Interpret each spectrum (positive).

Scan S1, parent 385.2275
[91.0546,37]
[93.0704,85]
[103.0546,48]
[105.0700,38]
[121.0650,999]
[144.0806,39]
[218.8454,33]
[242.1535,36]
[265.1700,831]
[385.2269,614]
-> The ion is C26H29N2O+. RT 3.7 min.
Peak formulas, by exact mass: 93.0704 = C7H9+ | 103.0546 = C8H7+ | 121.0650 = C8H9O+ | 265.1700 = C18H21N2+ | 385.2269 = C26H29N2O+ precursor

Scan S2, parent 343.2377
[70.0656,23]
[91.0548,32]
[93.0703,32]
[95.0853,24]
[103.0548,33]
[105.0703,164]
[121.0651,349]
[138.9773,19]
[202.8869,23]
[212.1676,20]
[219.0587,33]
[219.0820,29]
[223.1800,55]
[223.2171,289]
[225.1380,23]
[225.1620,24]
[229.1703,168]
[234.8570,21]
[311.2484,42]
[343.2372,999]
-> The ion is C21H31N2O2+. RT 3.6 min.
Peak formulas, by exact mass: 70.0656 = C4H8N+ | 91.0548 = C7H7+ | 93.0703 = C7H9+ | 95.0853 = C7H11+ | 103.0548 = C8H7+ | 105.0703 = C8H9+ | 121.0651 = C8H9O+ | 223.2171 = C14H27N2+ | 229.1703 = C15H21N2+ | 343.2372 = C21H31N2O2+ precursor

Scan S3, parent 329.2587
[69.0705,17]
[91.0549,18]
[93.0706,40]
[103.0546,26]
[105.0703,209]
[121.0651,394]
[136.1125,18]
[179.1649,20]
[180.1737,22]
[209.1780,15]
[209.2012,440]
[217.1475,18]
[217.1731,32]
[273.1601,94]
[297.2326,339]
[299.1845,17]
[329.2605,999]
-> The ion is C21H33N2O+. RT 3.7 min.
Peak formulas, by exact mass: 91.0549 = C7H7+ | 93.0706 = C7H9+ | 103.0546 = C8H7+ | 105.0703 = C8H9+ | 121.0651 = C8H9O+ | 136.1125 = C9H14N+ | 209.2012 = C13H25N2+ | 297.2326 = C20H29N2+ (CH4O lost) | 329.2605 = C21H33N2O+ precursor

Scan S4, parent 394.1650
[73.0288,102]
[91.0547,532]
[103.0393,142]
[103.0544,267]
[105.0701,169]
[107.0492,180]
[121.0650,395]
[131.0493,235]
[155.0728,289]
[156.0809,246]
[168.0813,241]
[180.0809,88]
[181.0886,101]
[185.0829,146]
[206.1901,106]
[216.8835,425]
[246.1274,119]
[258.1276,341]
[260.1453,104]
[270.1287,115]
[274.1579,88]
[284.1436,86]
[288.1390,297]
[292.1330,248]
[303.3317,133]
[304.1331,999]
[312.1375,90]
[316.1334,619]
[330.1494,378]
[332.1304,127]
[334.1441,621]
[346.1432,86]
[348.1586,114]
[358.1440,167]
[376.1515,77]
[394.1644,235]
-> Ion C23H24NO5+, likely [M+H]+ of C23H23NO5; structure open. RT 3.6 min.
Peak formulas, by exact mass: 73.0288 = C3H5O2+ | 91.0547 = C7H7+ | 103.0393 = C4H7O3+ | 103.0544 = C8H7+ | 105.0701 = C8H9+ | 107.0492 = C7H7O+ | 121.0650 = C8H9O+ | 131.0493 = C9H7O+ | 155.0728 = C11H9N+• | 156.0809 = C11H10N+ | 168.0813 = C12H10N+ | 180.0809 = C13H10N+ | 181.0886 = C13H11N+• | 258.1276 = C19H16N+ | 270.1287 = C20H16N+ | 284.1436 = C21H18N+ | 288.1390 = C20H18NO+ | 304.1331 = C20H18NO2+ (C3H6O3 lost) | 316.1334 = C21H18NO2+ (C2H6O3 lost) | 330.1494 = C22H20NO2+ (CH2O2 + H2O lost) | 334.1441 = C21H20NO3+ (C2H4O2 lost) | 358.1440 = C23H20NO3+ (2 H2O lost) | 394.1644 = C23H24NO5+ precursor

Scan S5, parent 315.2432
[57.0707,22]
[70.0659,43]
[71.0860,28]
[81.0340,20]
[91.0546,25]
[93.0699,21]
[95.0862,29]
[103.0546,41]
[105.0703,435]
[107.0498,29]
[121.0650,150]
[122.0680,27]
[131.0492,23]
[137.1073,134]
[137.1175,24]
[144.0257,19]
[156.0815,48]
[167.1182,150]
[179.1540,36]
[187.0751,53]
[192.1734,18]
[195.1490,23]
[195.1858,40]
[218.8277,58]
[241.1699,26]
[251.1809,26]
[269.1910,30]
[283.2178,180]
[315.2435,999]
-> The ion is C20H31N2O+. RT 3.8 min.
Peak formulas, by exact mass: 57.0707 = C4H9+ | 70.0659 = C4H8N+ | 71.0860 = C5H11+ | 81.0340 = C5H5O+ | 91.0546 = C7H7+ | 93.0699 = C7H9+ | 95.0862 = C7H11+ | 103.0546 = C8H7+ | 105.0703 = C8H9+ | 107.0498 = C7H7O+ | 121.0650 = C8H9O+ | 131.0492 = C9H7O+ | 137.1073 = C8H13N2+ | 156.0815 = C11H10N+ | 167.1182 = C9H15N2O+ | 179.1540 = C11H19N2+ | 195.1490 = C11H19N2O+ | 195.1858 = C12H23N2+ | 241.1699 = C16H21N2+ (C4H10O lost) | 251.1809 = C19H23+ (CH8N2O lost) | 269.1910 = C19H25O+ (CH6N2 lost) | 283.2178 = C19H27N2+ (CH4O lost) | 315.2435 = C20H31N2O+ precursor

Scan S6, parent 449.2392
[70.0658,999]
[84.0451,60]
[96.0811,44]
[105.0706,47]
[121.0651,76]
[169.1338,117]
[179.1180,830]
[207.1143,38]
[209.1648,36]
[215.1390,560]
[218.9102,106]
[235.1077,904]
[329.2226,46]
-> Ion C22H33N4O6+, likely [M+H]+ of C22H32N4O6; structure open. RT 3.5 min.
Peak formulas, by exact mass: 70.0658 = C4H8N+ | 84.0451 = C4H6NO+ | 96.0811 = C6H10N+ | 105.0706 = C8H9+ | 121.0651 = C8H9O+ | 169.1338 = C9H17N2O+ | 179.1180 = C10H15N2O+ | 215.1390 = C10H19N2O3+ | 235.1077 = C12H15N2O3+ | 329.2226 = C20H29N2O2+

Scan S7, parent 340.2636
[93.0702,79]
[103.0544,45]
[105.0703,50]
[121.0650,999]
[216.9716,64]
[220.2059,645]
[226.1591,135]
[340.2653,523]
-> Ion C23H34NO+, likely [M+H]+ of C23H33NO; structure open. RT 3.8 min.
Peak formulas, by exact mass: 93.0702 = C7H9+ | 103.0544 = C8H7+ | 105.0703 = C8H9+ | 121.0650 = C8H9O+ | 220.2059 = C15H26N+ | 226.1591 = C16H20N+ | 340.2653 = C23H34NO+ precursor
Ranked candidates for C23H33NO [M+H]+: 0.11 Oc1ccc(CCNCCCCCCCCCc2ccccc2)cc1 (in silico) | 0.03 CCCCCCCN(CCc1ccccc1)CCc1ccc(O)cc1 (in silico) | 0.86 not listed

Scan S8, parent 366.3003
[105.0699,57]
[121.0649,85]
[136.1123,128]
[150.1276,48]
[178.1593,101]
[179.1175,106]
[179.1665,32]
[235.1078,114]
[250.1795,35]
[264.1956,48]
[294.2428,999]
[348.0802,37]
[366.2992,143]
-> The ion is C22H40NO3+. RT 3.6 min.
Peak formulas, by exact mass: 105.0699 = C8H9+ | 121.0649 = C8H9O+ | 136.1123 = C9H14N+ | 150.1276 = C10H16N+ | 178.1593 = C12H20N+ | 264.1956 = C16H26NO2+ | 294.2428 = C18H32NO2+ (C4H8O lost) | 366.2992 = C22H40NO3+ precursor

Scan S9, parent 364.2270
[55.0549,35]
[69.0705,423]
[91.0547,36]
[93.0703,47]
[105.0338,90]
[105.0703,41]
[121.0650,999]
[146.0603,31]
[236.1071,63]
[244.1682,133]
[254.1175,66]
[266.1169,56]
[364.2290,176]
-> The ion is C24H30NO2+. This ion alone may not settle the call. RT 3.5 min.
Peak formulas, by exact mass: 69.0705 = C5H9+ | 93.0703 = C7H9+ | 105.0338 = C7H5O+ | 105.0703 = C8H9+ | 121.0650 = C8H9O+ | 236.1071 = C16H14NO+ | 254.1175 = C16H16NO2+ | 364.2290 = C24H30NO2+ precursor

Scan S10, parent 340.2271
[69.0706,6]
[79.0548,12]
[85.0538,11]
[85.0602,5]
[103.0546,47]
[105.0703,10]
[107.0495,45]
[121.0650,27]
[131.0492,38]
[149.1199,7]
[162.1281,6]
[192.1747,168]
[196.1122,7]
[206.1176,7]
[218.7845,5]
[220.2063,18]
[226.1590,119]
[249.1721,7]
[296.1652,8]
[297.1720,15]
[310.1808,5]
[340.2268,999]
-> Tentative composition C22H30NO2+. RT 3.5 min.
Peak formulas, by exact mass: 79.0548 = C6H7+ | 103.0546 = C8H7+ | 105.0703 = C8H9+ | 107.0495 = C7H7O+ | 121.0650 = C8H9O+ | 131.0492 = C9H7O+ | 192.1747 = C13H22N+ | 196.1122 = C14H14N+ | 206.1176 = C12H16NO2+ | 220.2063 = C15H26N+ | 226.1590 = C16H20N+ | 296.1652 = C19H22NO2+ (C3H8 lost) | 340.2268 = C22H30NO2+ precursor

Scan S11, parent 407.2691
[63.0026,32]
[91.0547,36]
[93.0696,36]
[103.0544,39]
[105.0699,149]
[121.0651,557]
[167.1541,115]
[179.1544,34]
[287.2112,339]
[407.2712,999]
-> The ion is C26H35N2O2+. RT 3.5 min.
Peak formulas, by exact mass: 91.0547 = C7H7+ | 93.0696 = C7H9+ | 103.0544 = C8H7+ | 105.0699 = C8H9+ | 121.0651 = C8H9O+ | 167.1541 = C10H19N2+ | 179.1544 = C11H19N2+ | 407.2712 = C26H35N2O2+ precursor

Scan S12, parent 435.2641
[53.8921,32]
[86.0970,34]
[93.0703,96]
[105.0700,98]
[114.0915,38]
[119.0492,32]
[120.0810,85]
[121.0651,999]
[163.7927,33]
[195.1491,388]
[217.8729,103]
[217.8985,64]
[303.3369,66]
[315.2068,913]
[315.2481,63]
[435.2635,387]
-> The ion is C27H35N2O3+. RT 3.5 min.
Peak formulas, by exact mass: 93.0703 = C7H9+ | 105.0700 = C8H9+ | 120.0810 = C8H10N+ | 121.0651 = C8H9O+ | 195.1491 = C11H19N2O+ | 315.2068 = C19H27N2O2+ | 435.2635 = C27H35N2O3+ precursor

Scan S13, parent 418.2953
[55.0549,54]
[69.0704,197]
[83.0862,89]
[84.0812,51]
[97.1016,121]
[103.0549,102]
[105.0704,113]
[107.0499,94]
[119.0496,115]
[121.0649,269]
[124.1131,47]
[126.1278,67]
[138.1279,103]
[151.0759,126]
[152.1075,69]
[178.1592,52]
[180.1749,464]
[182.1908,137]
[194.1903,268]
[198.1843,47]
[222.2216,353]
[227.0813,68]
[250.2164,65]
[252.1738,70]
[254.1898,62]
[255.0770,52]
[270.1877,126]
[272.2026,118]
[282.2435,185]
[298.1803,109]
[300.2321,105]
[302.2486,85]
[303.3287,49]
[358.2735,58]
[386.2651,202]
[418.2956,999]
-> The ion is C25H40NO4+. RT 3.7 min.
Peak formulas, by exact mass: 55.0549 = C4H7+ | 69.0704 = C5H9+ | 83.0862 = C6H11+ | 84.0812 = C5H10N+ | 97.1016 = C7H13+ | 103.0549 = C8H7+ | 105.0704 = C8H9+ | 107.0499 = C7H7O+ | 119.0496 = C8H7O+ | 121.0649 = C8H9O+ | 124.1131 = C8H14N+ | 126.1278 = C8H16N+ | 138.1279 = C9H16N+ | 151.0759 = C9H11O2+ | 152.1075 = C9H14NO+ | 178.1592 = C12H20N+ | 180.1749 = C12H22N+ | 182.1908 = C12H24N+ | 194.1903 = C13H24N+ | 222.2216 = C15H28N+ | 250.2164 = C16H28NO+ | 272.2026 = C18H26NO+ | 282.2435 = C17H32NO2+ | 300.2321 = C20H30NO+ | 302.2486 = C20H32NO+ | 418.2956 = C25H40NO4+ precursor

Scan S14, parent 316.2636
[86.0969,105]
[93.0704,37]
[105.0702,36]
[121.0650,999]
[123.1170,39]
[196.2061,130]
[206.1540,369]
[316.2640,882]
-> The ion is C21H34NO+. RT 3.7 min.
Peak formulas, by exact mass: 86.0969 = C5H12N+ | 121.0650 = C8H9O+ | 196.2061 = C13H26N+ | 206.1540 = C13H20NO+ | 316.2640 = C21H34NO+ precursor

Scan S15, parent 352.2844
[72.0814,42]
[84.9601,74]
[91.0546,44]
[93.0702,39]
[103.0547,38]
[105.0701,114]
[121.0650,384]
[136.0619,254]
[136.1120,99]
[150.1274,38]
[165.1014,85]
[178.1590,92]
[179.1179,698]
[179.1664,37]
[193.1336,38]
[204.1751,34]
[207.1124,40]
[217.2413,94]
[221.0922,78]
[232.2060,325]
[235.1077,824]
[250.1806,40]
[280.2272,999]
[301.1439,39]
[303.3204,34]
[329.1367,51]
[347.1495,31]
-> The ion is C21H38NO3+. RT 3.5 min.
Peak formulas, by exact mass: 72.0814 = C4H10N+ | 91.0546 = C7H7+ | 105.0701 = C8H9+ | 121.0650 = C8H9O+ | 136.1120 = C9H14N+ | 178.1590 = C12H20N+ | 232.2060 = C16H26N+ | 280.2272 = C17H30NO2+ (C4H8O lost)

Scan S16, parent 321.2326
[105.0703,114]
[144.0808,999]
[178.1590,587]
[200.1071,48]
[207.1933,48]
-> Tentative composition C22H29N2+. RT 3.6 min.
Peak formulas, by exact mass: 105.0703 = C8H9+ | 144.0808 = C10H10N+ | 178.1590 = C12H20N+

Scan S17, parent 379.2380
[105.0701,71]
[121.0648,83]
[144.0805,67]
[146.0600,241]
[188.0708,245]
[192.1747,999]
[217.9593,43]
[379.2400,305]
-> The ion is C24H31N2O2+. RT 3.6 min.
Peak formulas, by exact mass: 105.0701 = C8H9+ | 121.0648 = C8H9O+ | 144.0805 = C10H10N+ | 146.0600 = C9H8NO+ | 188.0708 = C11H10NO2+ | 192.1747 = C13H22N+ | 379.2400 = C24H31N2O2+ precursor

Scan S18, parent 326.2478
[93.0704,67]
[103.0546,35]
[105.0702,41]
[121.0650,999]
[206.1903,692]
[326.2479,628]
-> Ion C22H32NO+, likely [M+H]+ of C22H31NO; structure open. RT 3.6 min.
Peak formulas, by exact mass: 93.0704 = C7H9+ | 105.0702 = C8H9+ | 121.0650 = C8H9O+ | 206.1903 = C14H24N+ | 326.2479 = C22H32NO+ precursor
Ranked candidates for C22H31NO [M+H]+: 0.17 Oc1ccc(CCNCCCCCCCCc2ccccc2)cc1 (in silico) | 0.83 not listed

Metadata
Source: Staphylococcus
Acquired on: Q Exactive HF
Study design: Butanol-extracted peptides from bacterial culture supernatants of Staphylococcus were analysed by non-targeted LC-MS/MS. The design includes heterologous expression of an antimicrobial peptide gene cluster and knockouts of individual cluster genes, plus cultures in different media.
Preparation in this study: Butanol extraction of culture supernatant; LC-MS/MS on Q Exactive HF.
Run details: medium: BHI
Title: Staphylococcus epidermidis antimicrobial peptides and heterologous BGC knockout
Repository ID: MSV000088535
